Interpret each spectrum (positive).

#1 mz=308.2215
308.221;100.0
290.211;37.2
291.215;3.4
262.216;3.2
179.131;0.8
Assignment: Ion C18H30NO3+, likely [M+H]+ of C18H29NO3; structure open. It comes off at 3.9 min.
Assigned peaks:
- 262.216: C17H28NO+ (CH2O2 lost)
- 290.211: C18H28NO2+ (H2O lost)
- 308.221: C18H30NO3+ (precursor)
Possible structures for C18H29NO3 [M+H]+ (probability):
- 1-hydroxy-12-(5-hydroxy-6-methylpyridin-2-yl)dodecan-6-one, Cc1nc(CCCCCCC(=O)CCCCCO)ccc1O, p=0.06
- 12-(4-hydroxyanilino)dodecanoic acid, O=C(O)CCCCCCCCCCCNc1ccc(O)cc1, p=0.04
- O=C(O)CC1(CN2CC3(CCCCC3)CC2=O)CCCCC1, p=0.03
- other, p=0.87

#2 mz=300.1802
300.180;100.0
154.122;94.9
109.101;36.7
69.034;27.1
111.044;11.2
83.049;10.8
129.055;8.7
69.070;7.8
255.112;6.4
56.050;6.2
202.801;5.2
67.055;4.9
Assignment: Ion formula C15H26NO5+; adduct and structure open. It comes off at 3.0 min.
Assigned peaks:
- 56.050: C3H6N+
- 67.055: C5H7+
- 69.034: C4H5O+
- 69.070: C5H9+
- 83.049: C5H7O+
- 109.101: C8H13+
- 111.044: C6H7O2+
- 129.055: C6H9O3+
- 154.122: C9H16NO+
- 300.180: C15H26NO5+ (precursor)

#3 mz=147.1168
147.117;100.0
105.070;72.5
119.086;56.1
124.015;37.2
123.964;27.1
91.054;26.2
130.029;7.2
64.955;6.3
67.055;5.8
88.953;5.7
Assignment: Ion formula C11H15+; adduct and structure open. It comes off at 4.3 min.
Assigned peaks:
- 67.055: C5H7+ (C6H8 lost)
- 91.054: C7H7+ (C4H8 lost)
- 105.070: C8H9+ (C3H6 lost)
- 119.086: C9H11+ (C2H4 lost)
- 147.117: C11H15+ (precursor)

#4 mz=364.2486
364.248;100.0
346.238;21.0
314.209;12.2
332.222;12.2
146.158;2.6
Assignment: Ion C21H34NO4+, likely [M+H]+ of C21H33NO4; structure open. Likely class: Prenol lipids. It comes off at 4.1 min.
Assigned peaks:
- 332.222: C20H30NO3+ (CH4O lost)
- 346.238: C21H32NO3+ (H2O lost)
- 364.248: C21H34NO4+ (precursor)
Possible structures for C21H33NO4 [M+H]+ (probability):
- CCN1CC2CCC(OC)C34C2CC(C13)C1(O)CC(O)C2CC4C1C2O (in silico), p=0.06
- COC1CC2(O)C3CC4C5(C)CCC(O)C4(C4CC1C(O)C42)C3N(C)C5 (in silico), p=0.05
- other, p=0.89

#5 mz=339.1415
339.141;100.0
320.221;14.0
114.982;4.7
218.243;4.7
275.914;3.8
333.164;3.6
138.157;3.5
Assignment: Unassigned. It comes off at 3.9 min.

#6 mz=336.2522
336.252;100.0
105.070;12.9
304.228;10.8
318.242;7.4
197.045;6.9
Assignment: Ion formula C20H34NO3+; adduct and structure open. It comes off at 5.0 min.
Assigned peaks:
- 105.070: C8H9+
- 304.228: C19H30NO2+ (CH4O lost)
- 318.242: C20H32NO2+ (H2O lost)
- 336.252: C20H34NO3+ (precursor)

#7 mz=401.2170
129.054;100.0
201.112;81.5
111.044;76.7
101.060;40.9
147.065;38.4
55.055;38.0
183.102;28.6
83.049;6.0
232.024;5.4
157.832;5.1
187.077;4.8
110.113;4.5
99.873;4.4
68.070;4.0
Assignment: Ion formula C20H33O8+; adduct and structure open. Likely class: Carboxylic acids and derivatives. It comes off at 4.3 min.
Assigned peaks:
- 55.055: C4H7+
- 83.049: C5H7O+
- 101.060: C5H9O2+
- 111.044: C6H7O2+
- 129.054: C6H9O3+
- 147.065: C6H11O4+
- 183.102: C10H15O3+
- 201.112: C10H17O4+

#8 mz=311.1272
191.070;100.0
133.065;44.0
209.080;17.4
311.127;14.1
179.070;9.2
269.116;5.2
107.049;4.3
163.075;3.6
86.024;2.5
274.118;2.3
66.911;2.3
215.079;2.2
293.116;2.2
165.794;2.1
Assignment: Ion formula C19H19O4+; adduct and structure open. It comes off at 3.0 min.
Assigned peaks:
- 107.049: C7H7O+
- 133.065: C9H9O+
- 179.070: C10H11O3+
- 191.070: C11H11O3+
- 209.080: C11H13O4+
- 269.116: C17H17O3+ (C2H2O lost)
- 311.127: C19H19O4+ (precursor)

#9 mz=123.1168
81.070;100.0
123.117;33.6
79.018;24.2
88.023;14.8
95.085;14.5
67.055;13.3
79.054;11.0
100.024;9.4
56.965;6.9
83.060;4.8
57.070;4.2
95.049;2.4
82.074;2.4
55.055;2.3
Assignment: Ion formula C9H15+; adduct and structure open. It comes off at 3.8 min.
Assigned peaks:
- 57.070: C4H9+ (C5H6 lost)
- 67.055: C5H7+ (C4H8 lost)
- 79.054: C6H7+ (C3H8 lost)
- 81.070: C6H9+ (C3H6 lost)
- 95.085: C7H11+ (C2H4 lost)
- 123.117: C9H15+ (precursor)

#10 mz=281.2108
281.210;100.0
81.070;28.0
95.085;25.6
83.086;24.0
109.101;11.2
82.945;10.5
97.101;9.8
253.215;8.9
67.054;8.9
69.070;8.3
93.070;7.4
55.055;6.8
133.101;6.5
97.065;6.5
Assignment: Ion formula C17H29O3+; adduct and structure open. It comes off at 5.4 min.
Assigned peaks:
- 55.055: C4H7+
- 67.054: C5H7+
- 69.070: C5H9+
- 81.070: C6H9+
- 83.086: C6H11+
- 93.070: C7H9+
- 95.085: C7H11+
- 97.065: C6H9O+
- 97.101: C7H13+
- 109.101: C8H13+
- 133.101: C10H13+
- 253.215: C16H29O2+ (CO lost)
- 281.210: C17H29O3+ (precursor)

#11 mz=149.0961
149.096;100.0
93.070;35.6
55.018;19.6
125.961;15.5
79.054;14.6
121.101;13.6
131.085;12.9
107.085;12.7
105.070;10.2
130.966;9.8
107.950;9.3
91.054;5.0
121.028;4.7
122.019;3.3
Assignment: Ion formula C10H13O+; adduct and structure open. It comes off at 2.9 min.
Assigned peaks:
- 55.018: C3H3O+ (C7H10 lost)
- 79.054: C6H7+ (C4H6O lost)
- 91.054: C7H7+ (C3H6O lost)
- 93.070: C7H9+ (C3H4O lost)
- 105.070: C8H9+ (C2H4O lost)
- 107.085: C8H11+ (C2H2O lost)
- 121.101: C9H13+ (CO lost)
- 131.085: C10H11+ (H2O lost)
- 149.096: C10H13O+ (precursor)
Possible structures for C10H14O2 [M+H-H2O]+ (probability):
- 4-cyclohexa-1,5-dien-1-ylbutanoic acid, O=C(O)CCCC1=CCCC=C1, p=0.04
- other, p=0.96

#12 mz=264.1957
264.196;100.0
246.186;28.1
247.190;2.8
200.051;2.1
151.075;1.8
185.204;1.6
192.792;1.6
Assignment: Ion formula C16H26NO2+; adduct and structure open. It comes off at 3.5 min.
Assigned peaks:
- 151.075: C9H11O2+
- 246.186: C16H24NO+ (H2O lost)
- 264.196: C16H26NO2+ (precursor)
Possible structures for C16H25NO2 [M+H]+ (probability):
- Fawcettimine, CC1CC2CC(=O)C3CCCN4CCCC23C4(O)C1, p=0.17
- Lycodoline, CC1CC2CC(=O)C3CCCN4CCCC2(O)C34C1, p=0.10
- CC1CC2CC3OC24C(O)CCN2CCCC3C24C1, p=0.06
- other, p=0.67

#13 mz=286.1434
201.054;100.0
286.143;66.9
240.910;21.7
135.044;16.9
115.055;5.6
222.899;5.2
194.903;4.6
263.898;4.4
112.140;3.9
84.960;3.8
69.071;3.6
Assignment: Ion formula C17H20NO3+; adduct and structure open. Likely class: Benzodioxoles. It comes off at 5.3 min.
Assigned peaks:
- 115.055: C9H7+
- 135.044: C8H7O2+
- 201.054: C12H9O3+ (C5H11N lost)
- 286.143: C17H20NO3+ (precursor)

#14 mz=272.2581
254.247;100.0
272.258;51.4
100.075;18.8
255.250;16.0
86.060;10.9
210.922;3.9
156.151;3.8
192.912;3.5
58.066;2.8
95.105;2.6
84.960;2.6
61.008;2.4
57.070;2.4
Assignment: Ion C16H34NO2+, likely [M+H]+ of C16H33NO2; structure open. It comes off at 5.1 min.
Assigned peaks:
- 86.060: C4H8NO+
- 100.075: C5H10NO+
- 254.247: C16H32NO+ (H2O lost)
- 272.258: C16H34NO2+ (precursor)
Possible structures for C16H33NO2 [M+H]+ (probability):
- CCCCCCCCCCCCN1CCOC(O)C1 (in silico), p=0.11
- other, p=0.89

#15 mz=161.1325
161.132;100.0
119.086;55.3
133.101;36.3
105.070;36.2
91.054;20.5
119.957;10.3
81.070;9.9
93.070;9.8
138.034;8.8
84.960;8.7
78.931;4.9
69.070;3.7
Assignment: Ion formula C12H17+; adduct and structure open. It comes off at 4.7 min.
Assigned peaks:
- 69.070: C5H9+ (C7H8 lost)
- 81.070: C6H9+ (C6H8 lost)
- 91.054: C7H7+ (C5H10 lost)
- 93.070: C7H9+ (C5H8 lost)
- 105.070: C8H9+ (C4H8 lost)
- 119.086: C9H11+ (C3H6 lost)
- 133.101: C10H13+ (C2H4 lost)
- 161.132: C12H17+ (precursor)

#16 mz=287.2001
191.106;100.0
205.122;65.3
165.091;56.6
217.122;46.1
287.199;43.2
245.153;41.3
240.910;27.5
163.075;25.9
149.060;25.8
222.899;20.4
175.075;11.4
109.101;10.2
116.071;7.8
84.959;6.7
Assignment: Ion formula C19H27O2+; adduct and structure open. It comes off at 5.2 min.
Assigned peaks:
- 109.101: C8H13+
- 149.060: C9H9O2+
- 163.075: C10H11O2+
- 165.091: C10H13O2+
- 175.075: C11H11O2+
- 191.106: C12H15O2+ (C7H12 lost)
- 205.122: C13H17O2+ (C6H10 lost)
- 217.122: C14H17O2+ (C5H10 lost)
- 245.153: C16H21O2+ (C3H6 lost)
- 287.199: C19H27O2+ (precursor)

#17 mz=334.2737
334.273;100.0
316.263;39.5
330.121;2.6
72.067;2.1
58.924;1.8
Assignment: Ion formula C21H36NO2+; adduct and structure open. It comes off at 5.1 min.
Assigned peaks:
- 316.263: C21H34NO+ (H2O lost)
- 334.273: C21H36NO2+ (precursor)
Possible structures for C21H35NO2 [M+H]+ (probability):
- Preubetain H, CC(O)CCCCCCCC1CC(O)C(Cc2ccccc2)N1C, p=0.07
- CC(O)C1CCC2C3CCC4N(C)C(=O)CCC4(C)C3CCC12C, p=0.05
- Preubetain I, CCC(O)CCCCCCC1CC(O)C(Cc2ccccc2)N1C, p=0.04
- other, p=0.84

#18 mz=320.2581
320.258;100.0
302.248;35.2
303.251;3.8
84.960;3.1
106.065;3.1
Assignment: Ion formula C20H34NO2+; adduct and structure open. It comes off at 4.8 min.
Assigned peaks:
- 106.065: C7H8N+
- 302.248: C20H32NO+ (H2O lost)
- 320.258: C20H34NO2+ (precursor)
Possible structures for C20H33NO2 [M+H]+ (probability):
- CC(O)C1CCC2C3CCC4NC(=O)CCC4(C)C3CCC12C, p=0.10
- other, p=0.90

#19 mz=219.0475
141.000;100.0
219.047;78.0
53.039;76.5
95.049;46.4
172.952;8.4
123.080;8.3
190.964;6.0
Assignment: Best structure, with high confidence: Diphenylsulfone, O=S(=O)(c1ccccc1)c1ccccc1 (C12H10O2S, [M+H]+). It comes off at 4.7 min.
Assigned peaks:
- 53.039: C4H5+
- 95.049: C6H7O+
- 141.000: C6H5O2S+ from *S(=O)(=O)c1ccccc1
- 219.047: C12H11O2S+ (precursor)
Possible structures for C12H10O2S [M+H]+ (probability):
- Diphenylsulfone, O=S(=O)(c1ccccc1)c1ccccc1, p=0.97
- other, p=0.03

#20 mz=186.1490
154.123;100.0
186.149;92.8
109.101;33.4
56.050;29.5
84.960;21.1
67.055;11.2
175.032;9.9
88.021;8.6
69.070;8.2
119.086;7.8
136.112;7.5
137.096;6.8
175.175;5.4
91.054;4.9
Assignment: Ion C10H20NO2+, likely [M+H]+ of C10H19NO2; structure open. It comes off at 3.3 min.
Assigned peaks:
- 56.050: C3H6N+
- 67.055: C5H7+
- 69.070: C5H9+
- 91.054: C7H7+ (C3H13NO2 lost)
- 109.101: C8H13+ (C2H7NO2 lost)
- 119.086: C9H11+ (CH9NO2 lost)
- 136.112: C9H14N+ (CH6O2 lost)
- 137.096: C9H13O+ (CH7NO lost)
- 154.123: C9H16NO+ (CH4O lost)
- 186.149: C10H20NO2+ (precursor)
Possible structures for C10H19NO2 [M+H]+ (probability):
- methyl 2-[1-(aminomethyl)cyclohexyl]acetate, COC(=O)CC1(CN)CCCCC1, p=0.50
- other, p=0.50

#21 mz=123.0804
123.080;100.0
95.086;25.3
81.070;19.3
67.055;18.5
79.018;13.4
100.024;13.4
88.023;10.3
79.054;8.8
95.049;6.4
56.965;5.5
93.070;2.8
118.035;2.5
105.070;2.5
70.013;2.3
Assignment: Ion formula C8H11O+; adduct and structure open. It comes off at 3.1 min.
Assigned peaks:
- 67.055: C5H7+ (C3H4O lost)
- 79.018: C5H3O+ (C3H8 lost)
- 79.054: C6H7+ (C2H4O lost)
- 81.070: C6H9+ (C2H2O lost)
- 93.070: C7H9+ (CH2O lost)
- 95.049: C6H7O+ (C2H4 lost)
- 95.086: C7H11+ (CO lost)
- 105.070: C8H9+ (H2O lost)
- 123.080: C8H11O+ (precursor)

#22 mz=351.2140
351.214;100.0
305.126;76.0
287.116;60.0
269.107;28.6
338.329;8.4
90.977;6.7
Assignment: Unknown. It comes off at 4.5 min.

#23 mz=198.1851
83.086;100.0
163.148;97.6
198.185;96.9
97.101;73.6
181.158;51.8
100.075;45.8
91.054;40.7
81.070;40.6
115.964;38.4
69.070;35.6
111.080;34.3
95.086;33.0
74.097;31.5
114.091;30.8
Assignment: Ion formula C12H24NO+; adduct and structure open. Likely class: Fatty Acyls. It comes off at 4.3 min.
Assigned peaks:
- 69.070: C5H9+
- 74.097: C4H12N+
- 81.070: C6H9+
- 83.086: C6H11+
- 91.054: C7H7+
- 95.086: C7H11+
- 97.101: C7H13+
- 100.075: C5H10NO+ (C7H14 lost)
- 111.080: C7H11O+ (C5H13N lost)
- 114.091: C6H12NO+ (C6H12 lost)
- 163.148: C12H19+ (H2O + NH3 lost)
- 181.158: C12H21O+ (NH3 lost)
- 198.185: C12H24NO+ (precursor)
Possible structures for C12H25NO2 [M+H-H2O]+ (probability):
- 3-hydroxydodecanamide, CCCCCCCCCC(O)CC(N)=O, p=0.07
- CCCCCCC(O)CCCCC(N)=O (in silico), p=0.03
- other, p=0.90

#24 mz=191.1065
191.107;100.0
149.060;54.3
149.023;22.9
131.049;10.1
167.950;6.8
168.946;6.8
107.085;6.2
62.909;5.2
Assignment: Ion formula C12H15O2+; adduct and structure open. It comes off at 5.2 min.
Assigned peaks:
- 107.085: C8H11+ (C4H4O2 lost)
- 131.049: C9H7O+ (C3H8O lost)
- 149.060: C9H9O2+ (C3H6 lost)
- 191.107: C12H15O2+ (precursor)
Possible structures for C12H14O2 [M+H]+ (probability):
- Propyl cinnamate, CCCOC(=O)C=Cc1ccccc1, p=0.45
- Isopropyl cinnamate, CC(C)OC(=O)C=Cc1ccccc1, p=0.20
- other, p=0.35

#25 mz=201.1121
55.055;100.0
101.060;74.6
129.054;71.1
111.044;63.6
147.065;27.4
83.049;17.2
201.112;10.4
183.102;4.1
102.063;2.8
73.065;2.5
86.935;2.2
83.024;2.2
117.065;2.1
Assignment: Ion formula C10H17O4+; adduct and structure open. It comes off at 3.9 min.
Assigned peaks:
- 55.055: C4H7+
- 83.049: C5H7O+
- 101.060: C5H9O2+
- 111.044: C6H7O2+ (C4H10O2 lost)
- 129.054: C6H9O3+ (C4H8O lost)
- 147.065: C6H11O4+ (C4H6 lost)
- 183.102: C10H15O3+ (H2O lost)
- 201.112: C10H17O4+ (precursor)

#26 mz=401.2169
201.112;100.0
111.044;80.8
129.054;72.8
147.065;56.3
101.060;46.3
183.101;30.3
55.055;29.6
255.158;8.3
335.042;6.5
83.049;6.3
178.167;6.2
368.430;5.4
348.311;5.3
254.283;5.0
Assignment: Ion formula C20H33O8+; adduct and structure open. Likely class: Carboxylic acids and derivatives. It comes off at 5.4 min.
Assigned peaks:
- 55.055: C4H7+
- 83.049: C5H7O+
- 101.060: C5H9O2+
- 111.044: C6H7O2+
- 129.054: C6H9O3+
- 147.065: C6H11O4+
- 183.101: C10H15O3+
- 201.112: C10H17O4+
- 255.158: C14H23O4+

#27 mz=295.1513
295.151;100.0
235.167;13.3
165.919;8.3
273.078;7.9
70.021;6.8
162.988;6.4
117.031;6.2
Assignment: No annotation. It comes off at 4.2 min.

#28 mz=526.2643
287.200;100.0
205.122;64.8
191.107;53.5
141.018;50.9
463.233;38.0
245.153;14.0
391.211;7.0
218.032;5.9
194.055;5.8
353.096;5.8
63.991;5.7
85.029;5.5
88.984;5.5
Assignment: Ion C26H40NO10+, likely [M+NH4]+ of C26H36O10; structure open. It comes off at 5.2 min.
Assigned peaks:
- 85.029: C4H5O2+
- 141.018: C6H5O4+
- 191.107: C12H15O2+
- 205.122: C13H17O2+
- 245.153: C16H21O2+
- 287.200: C19H27O2+
- 391.211: C22H31O6+
- 463.233: C25H35O8+ (CH5NO2 lost)

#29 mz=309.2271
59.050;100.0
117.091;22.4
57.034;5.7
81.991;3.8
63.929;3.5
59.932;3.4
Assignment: Ion C15H33O6+, likely [M+H]+ of C15H32O6; structure open. Likely class: Organooxygen compounds. It comes off at 3.4 min.
Assigned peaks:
- 57.034: C3H5O+
- 59.050: C3H7O+
- 117.091: C6H13O2+
Possible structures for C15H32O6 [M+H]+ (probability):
- PPG (5), CC(O)COC(C)COC(C)COC(C)COC(C)CO, p=0.28
- CC(O)COCC(C)OC(C)COCC(C)OC(C)CO, p=0.08
- CC(O)COC(C)COCC(C)OCC(C)OCC(C)O, p=0.04
- OCCCOCCCOCCCOCCCOCCCO, p=0.03
- other, p=0.57

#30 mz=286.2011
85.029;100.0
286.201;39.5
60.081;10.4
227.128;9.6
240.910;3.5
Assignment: CAR 8:1, C15H27NO4, [M+H]+; acylcarnitine by its class-specific fragments. It comes off at 3.4 min.
Assigned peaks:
- 60.081: C3H10N+
- 85.029: C4H5O2+
- 227.128: C12H19O4+ (C3H9N lost)
- 286.201: C15H28NO4+ (precursor)

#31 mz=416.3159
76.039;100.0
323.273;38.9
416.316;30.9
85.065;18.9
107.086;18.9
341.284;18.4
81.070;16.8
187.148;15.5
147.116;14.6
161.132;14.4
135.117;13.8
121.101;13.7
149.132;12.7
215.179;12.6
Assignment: Ion formula C26H42NO3+; adduct and structure open. It comes off at 4.9 min.
Assigned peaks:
- 76.039: C2H6NO2+
- 81.070: C6H9+
- 85.065: C5H9O+
- 107.086: C8H11+
- 121.101: C9H13+
- 135.117: C10H15+
- 147.116: C11H15+
- 149.132: C11H17+
- 161.132: C12H17+
- 187.148: C14H19+
- 215.179: C16H23+
- 323.273: C24H35+ (C2H7NO3 lost)
- 341.284: C24H37O+ (C2H5NO2 lost)
- 416.316: C26H42NO3+ (precursor)

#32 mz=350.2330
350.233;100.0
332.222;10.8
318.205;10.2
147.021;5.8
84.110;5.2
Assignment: Ion formula C20H32NO4+; adduct and structure open. It comes off at 3.8 min.
Assigned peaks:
- 318.205: C19H28NO3+ (CH4O lost)
- 332.222: C20H30NO3+ (H2O lost)
- 350.233: C20H32NO4+ (precursor)

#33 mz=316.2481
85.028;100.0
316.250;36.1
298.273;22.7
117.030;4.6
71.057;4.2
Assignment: Ion formula C17H34NO4+; adduct and structure open. Likely class: Fatty Acyls. It comes off at 4.7 min.
Assigned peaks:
- 85.028: C4H5O2+
- 316.250: C17H34NO4+ (precursor)

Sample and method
Sample origin: Homo sapiens
Acquired on: Q Exactive
Study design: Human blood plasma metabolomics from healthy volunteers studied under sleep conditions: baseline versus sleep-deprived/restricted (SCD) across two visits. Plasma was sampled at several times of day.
Method: C18 positive mode Q Exactive
Clinical group: sleep deprivation
Material: blood plasma
Sampling clock time: 23:15
Time: Visit1
Extract: methanol-water (4:1)
Title: ONR Primary - Human-Plasma
Accession: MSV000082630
